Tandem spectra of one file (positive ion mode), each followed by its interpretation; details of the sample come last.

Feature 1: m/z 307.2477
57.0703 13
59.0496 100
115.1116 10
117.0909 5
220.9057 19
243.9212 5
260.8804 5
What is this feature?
Ion C16H35O5+, likely [M+H]+ of C16H34O5; structure open. Likely class: Organooxygen compounds. (p = 0.97). RT 6.2 min.
Structure candidates for C16H34O5 [M+H]+, most likely first: CCCCOCC(C)OCC(C)OCC(C)OCC(C)O (0.30); 3-[3-[3-(3-butoxypropoxy)propoxy]propoxy]propan-1-ol, CCCCOCCCOCCCOCCCOCCCO (0.24); 2-[2-[2-(2-butoxypropoxy)propoxy]propoxy]propan-1-ol, CCCCOC(C)COC(C)COC(C)COC(C)CO (0.05); other (0.41)
Fragment ions: 57.0703: C4H9+; 59.0496: C3H7O+; 115.1116: C7H15O+; 117.0909: C6H13O2+

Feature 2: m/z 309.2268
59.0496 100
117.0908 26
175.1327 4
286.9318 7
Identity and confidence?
Ion C15H33O6+, likely [M+H]+ of C15H32O6; structure open. Likely class: Organooxygen compounds. (p = 0.98). RT 4.6 min.
Structure candidates for C15H32O6 [M+H]+, most likely first: PPG (5), CC(O)COC(C)COC(C)COC(C)COC(C)CO (0.28); CC(O)COCC(C)OC(C)COCC(C)OC(C)CO (0.08); CC(O)COC(C)COCC(C)OCC(C)OCC(C)O (0.04); OCCCOCCCOCCCOCCCOCCCO (0.03); other (0.57)
Fragment ions: 59.0496: C3H7O+; 117.0908: C6H13O2+; 175.1327: C9H19O3+

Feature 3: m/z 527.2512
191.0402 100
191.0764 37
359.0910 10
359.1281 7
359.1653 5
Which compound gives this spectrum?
Best formula C33H35FN2OS as [M+H]+; not identified further. RT 0.3 min.
Fragment ions: 191.0402: C10H9NOS+•; 359.0910: C23H16FOS+; 359.1281: C24H20FS+

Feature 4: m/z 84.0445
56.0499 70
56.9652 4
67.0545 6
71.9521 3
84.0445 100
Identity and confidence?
The ion is C4H6NO+. Possibly formed in the source. (p = 0.99). RT 0.3 min.
Fragment ions: 56.0499: C3H6N+; 84.0445: C4H6NO+ (precursor)

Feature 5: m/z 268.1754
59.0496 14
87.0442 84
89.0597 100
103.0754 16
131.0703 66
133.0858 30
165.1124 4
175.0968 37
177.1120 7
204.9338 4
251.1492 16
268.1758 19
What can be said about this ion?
The ion is C11H26NO6+. (p = 0.98). RT 3.6 min.
Fragment ions: 59.0496: C3H7O+; 87.0442: C4H7O2+; 89.0597: C4H9O2+; 103.0754: C5H11O2+; 131.0703: C6H11O3+; 133.0858: C6H13O3+; 165.1124: C7H17O4+; 175.0968: C8H15O4+; 177.1120: C8H17O4+; 251.1492: C11H23O6+; 268.1758: C11H26NO6+ (precursor)

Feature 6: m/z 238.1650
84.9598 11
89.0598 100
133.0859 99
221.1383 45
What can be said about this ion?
The ion is C10H24NO5+. (p = 1.00). RT 3.2 min.
Fragment ions: 89.0598: C4H9O2+; 133.0859: C6H13O3+; 221.1383: C10H21O5+

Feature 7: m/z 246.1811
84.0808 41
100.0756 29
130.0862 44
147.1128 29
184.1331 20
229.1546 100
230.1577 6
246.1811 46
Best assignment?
Ion C11H24N3O3+, likely [M+H]+ of C11H23N3O3; structure open. Likely class: Carboxylic acids and derivatives. (p = 0.98). RT 0.3 min.
Structure candidates for C11H23N3O3 [M+H]+, most likely first: 2-amino-6-(5-aminopentanoylamino)hexanoic acid, NCCCCC(=O)NCCCCC(N)C(=O)O (0.44); other (0.56)
Fragment ions: 84.0808: C5H10N+; 100.0756: C5H10NO+; 130.0862: C6H12NO2+; 147.1128: C6H15N2O2+; 184.1331: C10H18NO2+; 229.1546: C11H21N2O3+; 246.1811: C11H24N3O3+ (precursor)

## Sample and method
Source given for the study: food fermentation metagenome
Acquired on: Q Exactive
Preparation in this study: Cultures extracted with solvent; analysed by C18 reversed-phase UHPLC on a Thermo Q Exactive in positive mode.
Method: C18 RP-UHPLC positive, Q Exactive
Data set: cheese cultures - Jan 2018
